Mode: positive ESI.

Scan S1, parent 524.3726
59.061,0.06 60.082,0.07 [C3H10N+] 86.097,0.28 [C5H12N+] 104.108,0.80 [C5H14NO+] 105.111,0.03 125.000,0.13 [C2H6O4P+] 184.074,1.00 185.077,0.04 506.361,0.06 [C26H53NO6P+ loss of H2O] 524.372,0.41 [C26H55NO7P+ precursor]
-> lysophosphatidylcholine; LPC 18:0; C26H54NO7P; [M+H]+. Retention time: 340 s.

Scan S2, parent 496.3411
57.071,0.10 [C4H9+] 59.061,0.12 60.082,0.07 [C3H10N+] 71.086,0.11 [C5H11+] 85.102,0.09 [C6H13+] 86.097,0.26 [C5H12N+] 101.060,0.05 [C5H9O2+] 104.108,0.69 [C5H14NO+] 125.000,0.12 [C2H6O4P+] 129.055,0.06 [C6H9O3+] 147.065,0.05 [C6H11O4+] 184.074,1.00 478.330,0.06 [C24H49NO6P+ loss of H2O] 496.341,0.36 [C24H51NO7P+ precursor]
-> LPC 16:0, C24H50NO7P, [M+H]+; lysophosphatidylcholine by its class-specific fragments. Retention time: 339 s.

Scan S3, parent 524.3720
60.082,0.08 [C3H10N+] 86.097,0.27 [C5H12N+] 104.108,0.80 [C5H14NO+] 105.111,0.02 125.000,0.13 [C2H6O4P+] 184.074,1.00 185.078,0.04 506.362,0.06 [C26H53NO6P+ loss of H2O] 524.373,0.42 [C26H55NO7P+ precursor]
-> lysophosphatidylcholine; LPC 18:0; C26H54NO7P; [M+H]+. Branching and the place of the chain on the backbone are not determined. Retention time: 312 s.

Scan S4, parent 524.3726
59.061,0.04 60.082,0.08 [C3H10N+] 86.097,0.29 [C5H12N+] 104.108,0.77 [C5H14NO+] 105.111,0.02 125.000,0.13 [C2H6O4P+] 184.074,1.00 185.077,0.03 506.362,0.05 [C26H53NO6P+ loss of H2O] 524.372,0.43 [C26H55NO7P+ precursor]
-> lysophosphatidylcholine; LPC 18:0; C26H54NO7P; [M+H]+. Retention time: 331 s.

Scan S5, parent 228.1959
67.055,0.37 [C5H7+] 69.071,0.19 [C5H9+] 81.071,0.46 [C6H9+] 83.086,0.41 [C6H11+] 84.960,0.17 93.071,0.11 [C7H9+] 95.086,1.00 [C7H11+] 97.102,0.24 [C7H13+] 109.102,0.57 [C8H13+] 119.086,0.12 [C9H11+] 133.102,0.14 [C10H13+ loss of C3H13NO2] 175.148,0.43 [C13H19+ loss of 2 H2O + NH3] 193.159,0.17 [C13H21O+ loss of H2O + NH3] 210.186,0.12 [C13H24NO+ loss of H2O]
-> The ion is C13H26NO2+. Likely class: Fatty Acyls. Estimated probability 1.00. Retention time: 333 s.

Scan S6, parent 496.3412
57.071,0.12 [C4H9+] 60.082,0.07 [C3H10N+] 71.086,0.14 [C5H11+] 85.102,0.08 [C6H13+] 86.097,0.25 [C5H12N+] 89.060,0.04 101.061,0.04 104.108,0.77 [C5H14NO+] 111.044,0.04 [C6H7O2+] 125.000,0.14 [C2H6O4P+] 129.055,0.06 [C6H9O3+] 184.074,1.00 478.331,0.05 [C24H49NO6P+ loss of H2O] 496.341,0.37 [C24H51NO7P+ precursor]
-> Level 3: LPC 16:0 | C24H50NO7P | [M+H]+. The spectrum gives chain length, not branching or attachment site. Retention time: 330 s.

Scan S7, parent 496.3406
57.071,0.07 [C4H9+] 59.061,0.04 60.082,0.07 [C3H10N+] 71.086,0.09 [C5H11+] 85.102,0.06 [C6H13+] 86.097,0.25 [C5H12N+] 101.060,0.03 104.108,0.77 [C5H14NO+] 125.000,0.13 [C2H6O4P+] 129.055,0.03 147.065,0.03 184.074,1.00 478.331,0.06 [C24H49NO6P+ loss of H2O] 496.341,0.38 [C24H51NO7P+ precursor]
-> Lipid: LPC 16:0 (C24H50NO7P, [M+H]+). The spectrum gives chain length, not branching or attachment site. Retention time: 321 s.

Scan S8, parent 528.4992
57.071,0.76 [C4H9+] 59.061,0.51 71.086,1.00 [C5H11+] 85.102,0.75 [C6H13+] 101.060,0.44 [C5H9O2+] 111.045,0.41 [C6H7O2+] 129.055,0.44 [C6H9O3+] 136.051,0.50 137.055,0.21 147.065,0.30 [C6H11O4+] 168.077,0.62 169.081,0.27 311.259,0.51 511.471,0.19 [C32H63O4+ loss of NH3]
-> C32H66NO4+; most likely C32H62O4 as [M+NH4]+. No structure assigned. Likely class: Fatty Acyls. Estimated probability 0.99. Retention time: 337 s.

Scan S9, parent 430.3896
57.071,0.05 [C4H9+] 59.061,0.30 71.086,0.12 [C5H11+] 81.071,0.10 [C6H9+] 85.066,0.11 [C5H9O+] 85.102,0.04 [C6H13+] 91.930,0.09 95.086,0.15 [C7H11+] 98.097,0.46 [C6H12N+] 116.108,0.25 [C6H14NO+] 156.139,0.20 [C9H18NO+] 174.149,0.76 [C9H20NO2+] 297.279,0.33 [C19H37O2+] 430.390,1.00 [C25H52NO4+ precursor]
-> C25H52NO4+; most likely C25H51NO4 as [M+H]+. No structure assigned. Estimated probability 0.97. Retention time: 336 s.
Structure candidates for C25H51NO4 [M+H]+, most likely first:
  0.19 CCCCCCCCCCCCCCCC(=O)OC(C)CN(CC(C)O)CC(C)O (in silico)
  0.81 none of these

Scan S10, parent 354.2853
59.050,0.22 [C3H7O+] 87.045,0.12 [C4H7O2+] 89.061,0.02 101.097,0.04 103.076,1.00 [C5H11O2+] 104.079,0.04 119.071,0.03 163.133,0.03 175.133,0.06 [C9H19O3+]
-> C17H40NO6+; most likely C17H36O6 as [M+NH4]+. No structure assigned. Likely class: Organooxygen compounds. Estimated probability 0.95. Retention time: 314 s.
Structure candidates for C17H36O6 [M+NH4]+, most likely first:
  0.42 CCCCOCCOCCOCOCCOCCOCCCC
  0.58 none of these

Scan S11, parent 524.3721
60.082,0.11 [C3H10N+] 71.074,0.02 71.086,0.02 86.097,0.32 [C5H12N+] 87.100,0.08 104.108,0.89 [C5H14NO+] 105.111,0.22 125.000,0.17 [C2H6O4P+] 184.074,1.00 185.077,0.28 186.078,0.08 342.309,0.02 507.365,0.07 508.368,0.03
-> lysophosphatidylcholine; LPC 18:0; C26H54NO7P; [M+H]+. Branching and the place of the chain on the backbone are not determined. Retention time: 314 s.

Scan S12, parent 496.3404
57.071,0.05 [C4H9+] 59.061,0.06 60.082,0.07 [C3H10N+] 71.086,0.07 [C5H11+] 85.102,0.05 [C6H13+] 86.097,0.26 [C5H12N+] 104.108,0.78 [C5H14NO+] 105.111,0.03 125.000,0.12 [C2H6O4P+] 129.055,0.03 184.074,1.00 185.077,0.03 478.331,0.06 [C24H49NO6P+ loss of H2O] 496.340,0.39 [C24H51NO7P+ precursor]
-> Lipid: LPC 16:0 (C24H50NO7P, [M+H]+). The spectrum gives chain length, not branching or attachment site. Retention time: 312 s.

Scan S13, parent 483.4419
57.071,0.87 [C4H9+] 59.061,0.42 71.086,1.00 [C5H11+] 83.050,0.08 [C5H7O+] 85.102,0.85 [C6H13+] 86.097,0.09 88.113,0.29 91.933,0.09 101.060,0.36 [C5H9O2+] 104.108,0.71 111.045,0.58 [C6H7O2+] 129.055,0.58 [C6H9O3+] 147.066,0.31 [C6H11O4+] 297.244,0.24 [C18H33O3+]
-> C30H59O4+; most likely C30H58O4 as [M+H]+. No structure assigned. Estimated probability 0.96. Retention time: 330 s.
Structure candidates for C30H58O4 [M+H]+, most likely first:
  0.24 bis(10-methylundecyl) hexanedioate, CC(C)CCCCCCCCCOC(=O)CCCCC(=O)OCCCCCCCCCC(C)C
  0.09 didodecyl hexanedioate, CCCCCCCCCCCCOC(=O)CCCCC(=O)OCCCCCCCCCCCC
  0.05 bis(2-ethyldecyl) hexanedioate, CCCCCCCCC(CC)COC(=O)CCCCC(=O)OCC(CC)CCCCCCCC
  0.04 bis(2-butyloctyl) hexanedioate, CCCCCCC(CCCC)COC(=O)CCCCC(=O)OCC(CCCC)CCCCCC
  0.58 none of these

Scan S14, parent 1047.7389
86.097,0.24 [C5H12N+] 91.929,0.07 104.108,0.49 [C5H14NO+] 125.000,0.12 [C2H6O4P+] 184.074,1.00 185.077,0.02 506.359,0.03 524.373,0.19 1047.735,0.20 [C52H109N2O14P2+ precursor]
-> The ion is C52H109N2O14P2+. Likely class: Glycerophospholipids. Estimated probability 0.99. Retention time: 309 s.

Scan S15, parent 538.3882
57.071,0.03 59.061,0.15 60.082,0.09 [C3H10N+] 71.086,0.06 [C5H11+] 73.029,0.10 [C3H5O2+] 86.097,0.29 [C5H12N+] 88.113,0.06 [C5H14N+] 91.932,0.06 104.108,0.74 [C5H14NO+] 125.000,0.10 [C2H6O4P+] 184.074,1.00 503.414,0.07 520.375,0.04 538.385,0.51 [C27H57NO7P+ precursor]
-> Level 3: LPC 19:0 | C27H56NO7P | [M+H]+. Retention time: 327 s.

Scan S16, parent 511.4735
57.071,0.69 [C4H9+] 59.061,0.08 71.086,1.00 [C5H11+] 85.102,0.67 [C6H13+] 99.117,0.11 [C7H15+] 101.060,0.39 [C5H9O2+] 104.108,0.23 111.045,0.32 [C6H7O2+] 129.055,0.45 [C6H9O3+] 147.065,0.32 [C6H11O4+] 184.074,0.21 311.259,0.22 [C19H35O3+] 469.330,0.12 470.333,0.11
-> The ion is C32H63O4+. Likely class: Fatty Acyls. Estimated probability 0.99. Retention time: 314 s.

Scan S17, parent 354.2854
59.050,0.21 [C3H7O+] 87.045,0.12 [C4H7O2+] 89.060,0.02 101.097,0.04 103.076,1.00 [C5H11O2+] 104.079,0.04 119.071,0.03 163.133,0.03 175.133,0.06 [C9H19O3+]
-> C17H40NO6+; most likely C17H36O6 as [M+NH4]+. No structure assigned. Likely class: Organooxygen compounds. Estimated probability 0.95. Retention time: 333 s.
Structure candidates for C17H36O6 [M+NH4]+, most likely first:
  0.42 CCCCOCCOCCOCOCCOCCOCCCC
  0.58 none of these

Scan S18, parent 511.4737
57.071,0.81 [C4H9+] 59.061,0.30 71.086,1.00 [C5H11+] 73.029,0.10 [C3H5O2+] 83.050,0.09 [C5H7O+] 85.102,0.56 [C6H13+] 99.118,0.10 [C7H15+] 101.060,0.39 [C5H9O2+] 104.108,0.16 111.045,0.29 [C6H7O2+] 129.055,0.39 [C6H9O3+] 147.066,0.30 [C6H11O4+] 184.074,0.09 311.259,0.24 [C19H35O3+]
-> The ion is C32H63O4+. Likely class: Fatty Acyls. Estimated probability 0.99. Retention time: 324 s.

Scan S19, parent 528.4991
57.071,0.73 [C4H9+] 59.061,0.41 71.086,1.00 [C5H11+] 85.102,0.56 [C6H13+] 88.113,0.35 99.118,0.07 [C7H15+] 101.060,0.34 [C5H9O2+] 111.045,0.33 [C6H7O2+] 129.055,0.48 [C6H9O3+] 147.065,0.30 [C6H11O4+] 311.259,0.53 312.262,0.07 329.269,0.13 [C19H37O4+] 511.473,0.19 [C32H63O4+ loss of NH3]
-> The ion is C32H66NO4+. Likely class: Fatty Acyls. Estimated probability 1.00. Retention time: 325 s.

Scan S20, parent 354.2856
59.050,0.22 [C3H7O+] 87.045,0.12 [C4H7O2+] 89.060,0.03 101.097,0.04 103.076,1.00 [C5H11O2+] 104.079,0.04 119.071,0.04 163.133,0.03 175.133,0.06 [C9H19O3+]
-> C17H40NO6+; most likely C17H36O6 as [M+NH4]+. No structure assigned. Estimated probability 0.95. Retention time: 324 s.
Structure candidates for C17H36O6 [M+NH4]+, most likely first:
  0.42 CCCCOCCOCCOCOCCOCCOCCCC
  0.58 none of these

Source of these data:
Organism or sample type: Homo sapiens
MS platform: Q-Exactive
Preparation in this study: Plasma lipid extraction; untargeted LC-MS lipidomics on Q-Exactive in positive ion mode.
Clinical group: normal control
Method: positive mode LC-MS, Q-Exactive
Material: plasma
Data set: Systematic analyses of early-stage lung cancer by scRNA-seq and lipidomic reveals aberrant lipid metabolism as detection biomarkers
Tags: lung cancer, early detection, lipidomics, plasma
